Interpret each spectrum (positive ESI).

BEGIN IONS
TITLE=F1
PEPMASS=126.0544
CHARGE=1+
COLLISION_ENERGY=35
53.0382 8 C4H5+ loss of C2H3NO2
54.0335 3 C3H4N+ loss of C3H4O2
55.0175 1 C3H3O+ loss of C3H5NO
55.0539 2 C4H7+ loss of C2HNO2
56.0491 7 C3H6N+ loss of C3H2O2
57.0332 2 C3H5O+ loss of C3H3NO
58.0648 1
68.9968 1 C3HO2+ loss of C3H7N
70.0647 3 C4H8N+ loss of C2O2
71.0124 6 C3H3O2+ loss of C3H5N
80.0490 4 C5H6N+ loss of CH2O2
81.0330 6 C5H5O+ loss of CH3NO
84.9592 2
98.0594 2 C5H8NO+ loss of CO
108.0438 4 C6H6NO+ loss of H2O
109.0278 2 C6H5O2+ loss of NH3
112.0936 1
126.0543 100 C6H8NO2+ precursor
END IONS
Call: Composition C6H8NO2+; not identified further. RT = 47 s

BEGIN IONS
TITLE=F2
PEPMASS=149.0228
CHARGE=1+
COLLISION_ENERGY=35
65.0382 56 C5H5+ loss of C3O3
88.9984 14
95.0488 13
108.0440 25
121.0279 39 C7H5O2+ loss of CO
126.0544 35
149.0226 100 C8H5O3+ precursor
END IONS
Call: Composition C8H5O3+; not identified further. RT = 49 s

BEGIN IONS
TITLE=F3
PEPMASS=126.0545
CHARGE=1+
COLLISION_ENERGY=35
53.0383 9 C4H5+ loss of C2H3NO2
54.0335 3 C3H4N+ loss of C3H4O2
55.0175 2 C3H3O+ loss of C3H5NO
55.0539 3 C4H7+ loss of C2HNO2
56.0492 5 C3H6N+ loss of C3H2O2
56.9645 1
57.0332 2 C3H5O+ loss of C3H3NO
58.0648 1
58.0731 1
61.9534 1
68.9968 2 C3HO2+ loss of C3H7N
70.0647 4 C4H8N+ loss of C2O2
71.0124 7 C3H3O2+ loss of C3H5N
71.0797 1
80.0490 5 C5H6N+ loss of CH2O2
81.0331 6 C5H5O+ loss of CH3NO
84.9593 1
98.0595 2 C5H8NO+ loss of CO
108.0438 5 C6H6NO+ loss of H2O
109.0278 2 C6H5O2+ loss of NH3
111.0071 1
126.0544 100 C6H8NO2+ precursor
END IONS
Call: Composition C6H8NO2+; not identified further. RT = 50 s

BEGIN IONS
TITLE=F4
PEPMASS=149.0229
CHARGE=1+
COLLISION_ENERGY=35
52.0609 16
65.0383 73 C5H5+ loss of C3O3
87.0439 15
105.0331 15 C7H5O+ loss of CO2
108.0439 29
121.0279 44 C7H5O2+ loss of CO
121.0389 20
126.0545 42
149.0227 100 C8H5O3+ precursor
END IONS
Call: Composition C8H5O3+; not identified further. RT = 52 s

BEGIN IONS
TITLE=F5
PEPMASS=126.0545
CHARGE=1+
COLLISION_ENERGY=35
53.0382 8 C4H5+ loss of C2H3NO2
54.0335 2 C3H4N+ loss of C3H4O2
55.0175 1 C3H3O+ loss of C3H5NO
55.0539 2 C4H7+ loss of C2HNO2
56.0491 5 C3H6N+ loss of C3H2O2
56.9645 1
57.0331 2 C3H5O+ loss of C3H3NO
58.0648 1
64.9330 1
68.9967 2 C3HO2+ loss of C3H7N
70.0646 3 C4H8N+ loss of C2O2
71.0123 8 C3H3O2+ loss of C3H5N
80.0490 4 C5H6N+ loss of CH2O2
81.0330 6 C5H5O+ loss of CH3NO
84.9592 1
97.0516 1
98.0593 2 C5H8NO+ loss of CO
108.0438 4 C6H6NO+ loss of H2O
109.0277 2 C6H5O2+ loss of NH3
126.0543 100 C6H8NO2+ precursor
END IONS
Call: Composition C6H8NO2+; not identified further. RT = 52 s

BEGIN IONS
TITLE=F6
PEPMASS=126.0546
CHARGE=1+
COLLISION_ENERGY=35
51.9488 1
53.0383 6 C4H5+ loss of C2H3NO2
54.0335 3 C3H4N+ loss of C3H4O2
55.0176 1 C3H3O+ loss of C3H5NO
55.0539 3 C4H7+ loss of C2HNO2
56.0492 5 C3H6N+ loss of C3H2O2
57.0332 2 C3H5O+ loss of C3H3NO
58.0647 1
68.9967 1 C3HO2+ loss of C3H7N
70.0647 3 C4H8N+ loss of C2O2
71.0123 5 C3H3O2+ loss of C3H5N
75.8914 1
80.0491 4 C5H6N+ loss of CH2O2
81.0331 6 C5H5O+ loss of CH3NO
95.9212 1
98.0597 2 C5H8NO+ loss of CO
108.0440 3 C6H6NO+ loss of H2O
109.0280 2 C6H5O2+ loss of NH3
126.0544 100 C6H8NO2+ precursor
END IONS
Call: Composition C6H8NO2+; not identified further. RT = 55 s

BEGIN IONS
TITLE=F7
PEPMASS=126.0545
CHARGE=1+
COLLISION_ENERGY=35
53.0383 9 C4H5+ loss of C2H3NO2
54.0335 3 C3H4N+ loss of C3H4O2
55.0063 1
55.0176 2 C3H3O+ loss of C3H5NO
55.0539 2 C4H7+ loss of C2HNO2
56.0491 7 C3H6N+ loss of C3H2O2
56.9645 1
57.0331 1 C3H5O+ loss of C3H3NO
68.9968 2 C3HO2+ loss of C3H7N
70.0648 3 C4H8N+ loss of C2O2
71.0124 6 C3H3O2+ loss of C3H5N
80.0490 4 C5H6N+ loss of CH2O2
80.0513 1
81.0330 7 C5H5O+ loss of CH3NO
84.9593 1
97.0946 1
98.0597 3 C5H8NO+ loss of CO
108.0438 4 C6H6NO+ loss of H2O
109.0279 2 C6H5O2+ loss of NH3
126.0544 100 C6H8NO2+ precursor
END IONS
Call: Composition C6H8NO2+; not identified further. RT = 58 s

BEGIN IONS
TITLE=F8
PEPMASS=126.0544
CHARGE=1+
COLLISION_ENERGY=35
53.0383 8 C4H5+ loss of C2H3NO2
54.0335 3 C3H4N+ loss of C3H4O2
55.0175 1 C3H3O+ loss of C3H5NO
55.0539 3 C4H7+ loss of C2HNO2
56.0491 6 C3H6N+ loss of C3H2O2
57.0331 1 C3H5O+ loss of C3H3NO
58.0650 1
68.9968 1 C3HO2+ loss of C3H7N
70.0647 3 C4H8N+ loss of C2O2
71.0124 7 C3H3O2+ loss of C3H5N
80.0490 3 C5H6N+ loss of CH2O2
81.0330 6 C5H5O+ loss of CH3NO
84.9594 1
98.0596 1 C5H8NO+ loss of CO
108.0439 3 C6H6NO+ loss of H2O
109.0278 2 C6H5O2+ loss of NH3
126.0544 100 C6H8NO2+ precursor
END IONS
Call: Composition C6H8NO2+; not identified further. RT = 61 s

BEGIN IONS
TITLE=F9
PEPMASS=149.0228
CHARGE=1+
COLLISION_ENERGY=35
65.0382 63 C5H5+ loss of C3O3
80.0492 17
105.0331 21 C7H5O+ loss of CO2
108.0439 19
111.0435 17
121.0280 34 C7H5O2+ loss of CO
126.0543 39
149.0227 100 C8H5O3+ precursor
END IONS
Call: Composition C8H5O3+; not identified further. RT = 65 s

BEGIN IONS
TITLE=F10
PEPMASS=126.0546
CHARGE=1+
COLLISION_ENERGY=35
53.0383 9 C4H5+ loss of C2H3NO2
53.0398 1
54.0335 4 C3H4N+ loss of C3H4O2
55.0176 2 C3H3O+ loss of C3H5NO
55.0539 2 C4H7+ loss of C2HNO2
56.0492 7 C3H6N+ loss of C3H2O2
57.0332 2 C3H5O+ loss of C3H3NO
58.0649 1
68.9968 2 C3HO2+ loss of C3H7N
70.0648 3 C4H8N+ loss of C2O2
71.0124 6 C3H3O2+ loss of C3H5N
80.0491 6 C5H6N+ loss of CH2O2
81.0330 5 C5H5O+ loss of CH3NO
85.0845 1
98.0596 2 C5H8NO+ loss of CO
103.8469 1
108.0439 3 C6H6NO+ loss of H2O
109.0279 2 C6H5O2+ loss of NH3
126.0544 100 C6H8NO2+ precursor
END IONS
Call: Composition C6H8NO2+; not identified further. RT = 67 s

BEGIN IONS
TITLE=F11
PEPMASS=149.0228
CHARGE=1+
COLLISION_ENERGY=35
65.0382 63 C5H5+ loss of C3O3
75.0455 14
105.0329 21 C7H5O+ loss of CO2
108.0438 31
121.0279 32 C7H5O2+ loss of CO
121.0389 16
126.0545 38
149.0227 100 C8H5O3+ precursor
END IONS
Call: Composition C8H5O3+; not identified further. RT = 68 s

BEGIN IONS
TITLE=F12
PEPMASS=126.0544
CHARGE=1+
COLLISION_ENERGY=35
53.0383 8 C4H5+ loss of C2H3NO2
54.0335 3 C3H4N+ loss of C3H4O2
55.0539 2 C4H7+ loss of C2HNO2
56.0492 5 C3H6N+ loss of C3H2O2
57.0333 1 C3H5O+ loss of C3H3NO
68.9968 1 C3HO2+ loss of C3H7N
70.0648 4 C4H8N+ loss of C2O2
71.0124 7 C3H3O2+ loss of C3H5N
72.0961 1
80.0491 5 C5H6N+ loss of CH2O2
81.0331 7 C5H5O+ loss of CH3NO
88.9181 1
98.0596 1 C5H8NO+ loss of CO
108.0439 3 C6H6NO+ loss of H2O
109.0278 2 C6H5O2+ loss of NH3
126.0544 100 C6H8NO2+ precursor
END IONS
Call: Composition C6H8NO2+; not identified further. RT = 70 s

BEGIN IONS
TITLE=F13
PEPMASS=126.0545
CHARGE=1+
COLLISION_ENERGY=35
53.0383 7 C4H5+ loss of C2H3NO2
54.0335 4 C3H4N+ loss of C3H4O2
54.0348 1
55.0175 2 C3H3O+ loss of C3H5NO
55.0538 2 C4H7+ loss of C2HNO2
56.0491 5 C3H6N+ loss of C3H2O2
57.0332 2 C3H5O+ loss of C3H3NO
68.9967 1 C3HO2+ loss of C3H7N
70.0648 3 C4H8N+ loss of C2O2
71.0123 7 C3H3O2+ loss of C3H5N
80.0491 5 C5H6N+ loss of CH2O2
81.0330 6 C5H5O+ loss of CH3NO
84.9593 1
87.8730 1
98.0596 3 C5H8NO+ loss of CO
108.0438 4 C6H6NO+ loss of H2O
109.0278 3 C6H5O2+ loss of NH3
113.1400 1
126.0543 100 C6H8NO2+ precursor
END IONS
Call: Composition C6H8NO2+; not identified further. RT = 73 s

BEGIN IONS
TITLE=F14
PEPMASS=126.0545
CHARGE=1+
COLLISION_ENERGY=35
53.0383 9 C4H5+ loss of C2H3NO2
54.0335 5 C3H4N+ loss of C3H4O2
55.0175 1 C3H3O+ loss of C3H5NO
55.0539 3 C4H7+ loss of C2HNO2
56.0492 5 C3H6N+ loss of C3H2O2
56.0505 1
57.0331 1 C3H5O+ loss of C3H3NO
58.0648 1
68.9968 2 C3HO2+ loss of C3H7N
70.0647 3 C4H8N+ loss of C2O2
71.0123 7 C3H3O2+ loss of C3H5N
80.0490 4 C5H6N+ loss of CH2O2
81.0330 6 C5H5O+ loss of CH3NO
98.0595 3 C5H8NO+ loss of CO
108.0437 3 C6H6NO+ loss of H2O
109.0279 3 C6H5O2+ loss of NH3
126.0543 100 C6H8NO2+ precursor
END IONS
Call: Composition C6H8NO2+; not identified further. RT = 76 s

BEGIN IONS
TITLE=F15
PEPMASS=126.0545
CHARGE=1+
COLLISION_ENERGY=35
53.0383 8 C4H5+ loss of C2H3NO2
54.0336 3 C3H4N+ loss of C3H4O2
55.0175 1 C3H3O+ loss of C3H5NO
55.0539 3 C4H7+ loss of C2HNO2
56.0492 6 C3H6N+ loss of C3H2O2
56.9645 1
57.0331 2 C3H5O+ loss of C3H3NO
58.0648 1
63.8914 1
64.9564 1
70.0648 3 C4H8N+ loss of C2O2
71.0124 6 C3H3O2+ loss of C3H5N
80.0491 4 C5H6N+ loss of CH2O2
81.0331 7 C5H5O+ loss of CH3NO
98.0596 2 C5H8NO+ loss of CO
108.0438 4 C6H6NO+ loss of H2O
109.0279 3 C6H5O2+ loss of NH3
123.0709 1
126.0544 100 C6H8NO2+ precursor
END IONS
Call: Composition C6H8NO2+; not identified further. RT = 78 s

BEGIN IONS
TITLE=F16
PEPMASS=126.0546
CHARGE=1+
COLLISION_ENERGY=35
53.0383 10 C4H5+ loss of C2H3NO2
54.0335 3 C3H4N+ loss of C3H4O2
55.0176 2 C3H3O+ loss of C3H5NO
55.0540 1 C4H7+ loss of C2HNO2
56.0492 5 C3H6N+ loss of C3H2O2
57.0332 1 C3H5O+ loss of C3H3NO
58.0649 1
68.9967 2 C3HO2+ loss of C3H7N
70.0647 3 C4H8N+ loss of C2O2
71.0124 6 C3H3O2+ loss of C3H5N
80.0491 5 C5H6N+ loss of CH2O2
81.0331 6 C5H5O+ loss of CH3NO
84.9593 1
98.0596 2 C5H8NO+ loss of CO
108.0438 3 C6H6NO+ loss of H2O
109.0280 2 C6H5O2+ loss of NH3
126.0544 100 C6H8NO2+ precursor
END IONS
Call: Composition C6H8NO2+; not identified further. RT = 81 s

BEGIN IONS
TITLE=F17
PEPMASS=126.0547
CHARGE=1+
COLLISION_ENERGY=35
53.0383 8 C4H5+ loss of C2H3NO2
54.0335 4 C3H4N+ loss of C3H4O2
55.0175 2 C3H3O+ loss of C3H5NO
55.0539 3 C4H7+ loss of C2HNO2
56.0492 8 C3H6N+ loss of C3H2O2
57.0332 2 C3H5O+ loss of C3H3NO
58.0647 1
68.9969 2 C3HO2+ loss of C3H7N
70.0648 3 C4H8N+ loss of C2O2
71.0124 7 C3H3O2+ loss of C3H5N
80.0491 5 C5H6N+ loss of CH2O2
81.0331 7 C5H5O+ loss of CH3NO
82.0648 1 C5H8N+ loss of CO2
84.9593 1
98.0595 2 C5H8NO+ loss of CO
108.0438 3 C6H6NO+ loss of H2O
109.0279 2 C6H5O2+ loss of NH3
123.0232 1
126.0544 100 C6H8NO2+ precursor
END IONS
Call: Composition C6H8NO2+; not identified further. RT = 84 s

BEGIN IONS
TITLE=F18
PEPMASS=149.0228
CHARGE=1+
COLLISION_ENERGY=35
65.0382 74 C5H5+ loss of C3O3
75.1058 17
105.0332 24 C7H5O+ loss of CO2
118.9478 16
121.0279 41 C7H5O2+ loss of CO
126.0544 36
149.0228 100 C8H5O3+ precursor
END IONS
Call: Composition C8H5O3+; not identified further. RT = 85 s

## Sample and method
Mass spectrometer: Obitrap ID-X Tribrid
Method: HILIC, positive ESI, metabolomics
Run type: pooled QC
Sample metadata: material: Bone
Title: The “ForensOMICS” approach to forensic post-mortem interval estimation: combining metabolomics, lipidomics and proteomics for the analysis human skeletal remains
